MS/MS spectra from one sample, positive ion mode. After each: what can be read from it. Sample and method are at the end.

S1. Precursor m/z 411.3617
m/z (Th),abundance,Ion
81.0685,78,C6H9+
95.0836,34,C7H11+
107.0467,46,C7H7O+
133.0984,51,C10H13+
135.1135,40,
147.1151,50,C11H15+
149.1293,47,
157.0985,107,C12H13+
159.1136,44,C12H15+
163.1463,63,C12H19+
191.1773,34,C14H23+
271.2036,52,C19H27O+
393.3518,34,C29H45+
411.3615,999,C29H47O+ (precursor)
Assignment: The ion is C29H47O+. Likely class: Steroids and steroid derivatives. Retention 588 s.
Ranked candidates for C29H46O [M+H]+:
Stigmasta-3,5-dien-7-one, CCC(CCC(C)C1CCC2C3C(=O)C=C4C=CCCC4(C)C3CCC12C)C(C)C (0.07)
CCC(C=CC(C)C1CCC2C3CC(=O)C4CC=CCC4(C)C3CCC12C)C(C)C (0.05)
not listed (0.88)

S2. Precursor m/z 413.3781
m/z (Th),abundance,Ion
95.0840,251,C7H11+
107.0840,225,C8H11+
109.0984,204,C8H13+
133.0986,315,C10H13+
145.0989,257,C11H13+
147.1150,225,C11H15+
159.1151,999,C12H15+
161.1306,530,C12H17+
173.1310,481,C13H17+
199.1476,368,C15H19+
213.1628,202,C16H21+
255.2106,274,C19H27+
395.3672,564,C29H47+
411.3617,367,
Assignment: The ion is C29H49O+. Retention 532 s.

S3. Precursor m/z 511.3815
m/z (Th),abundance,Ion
95.0850,83,C7H11+
147.1127,67,
149.1330,66,C11H17+
163.1453,96,C12H19+
175.1463,83,C13H19+
177.1640,68,C13H21+
189.1615,424,C14H21+
191.1776,371,C14H23+
201.1611,97,C15H21+
203.1776,999,C15H23+
217.1948,124,C16H25+
263.2005,82,C17H27O2+
393.3520,87,C29H45+
509.3806,287,
Assignment: The ion is C33H51O4+. Retention 508 s.

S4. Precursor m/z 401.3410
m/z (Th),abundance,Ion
81.0682,140,C6H9+
95.0832,117,C7H11+
109.0975,79,
145.0997,100,C11H13+
157.0989,120,C12H13+
163.1131,84,
175.1093,157,C12H15O+
189.1248,75,C13H17O+
253.1967,89,
291.2671,88,C20H35O+
365.3188,81,C27H41+
383.3291,230,C27H43O+
399.3076,127,
401.3415,999,C27H45O2+ (precursor)
Assignment: The ion is C27H45O2+. Retention 512 s.
Ranked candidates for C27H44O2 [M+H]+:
7-Oxocholesterol, CC(C)CCCC(C)C1CCC2C3C(=O)C=C4CC(O)CCC4(C)C3CCC12C (0.26)
alfacalcidol, C=C1C(=CC=C2CCCC3(C)C2CCC3C(C)CCCC(C)C)CC(O)CC1O (0.10)
CC(C)CCCC(C)C1CCC2C3CCC45OC4C(=O)CCC5(C)C3CCC12C (0.06)
CC(C)CCCC(C)C1CCC2C3C(=O)C=C4CCCC(O)C4(C)C3CCC12C (0.04)
not listed (0.54)

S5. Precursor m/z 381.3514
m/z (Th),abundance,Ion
81.0690,326,C6H9+
95.0843,439,C7H11+
105.0672,326,C8H9+
107.0836,257,C8H11+
109.0979,410,
131.0821,276,
133.0991,415,C10H13+
135.1145,227,C10H15+
145.0996,860,C11H13+
147.1140,603,C11H15+
159.1145,999,C12H15+
161.1298,238,C12H17+
173.1302,377,C13H17+
381.3506,871,C28H45+ (precursor)
Assignment: The ion is C28H45+. Retention 515 s.

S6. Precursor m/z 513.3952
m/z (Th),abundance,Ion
95.0823,98,
107.0817,103,
119.0797,83,
147.1145,156,C11H15+
175.1495,106,
189.1615,538,C14H21+
191.1788,411,C14H23+
201.1619,101,C15H21+
203.1772,999,C15H23+
204.1821,138,
263.1989,161,C17H27O2+
510.3852,110,
511.3618,122,
511.3990,244,
Assignment: The ion is C33H53O4+. Likely class: Prenol lipids. Retention 509 s.

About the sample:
Source: Homo sapiens
Acquired on: maXis
Treatment: before probiotic supplement
Clinical group: pregnant
Material: rectal swab
Method: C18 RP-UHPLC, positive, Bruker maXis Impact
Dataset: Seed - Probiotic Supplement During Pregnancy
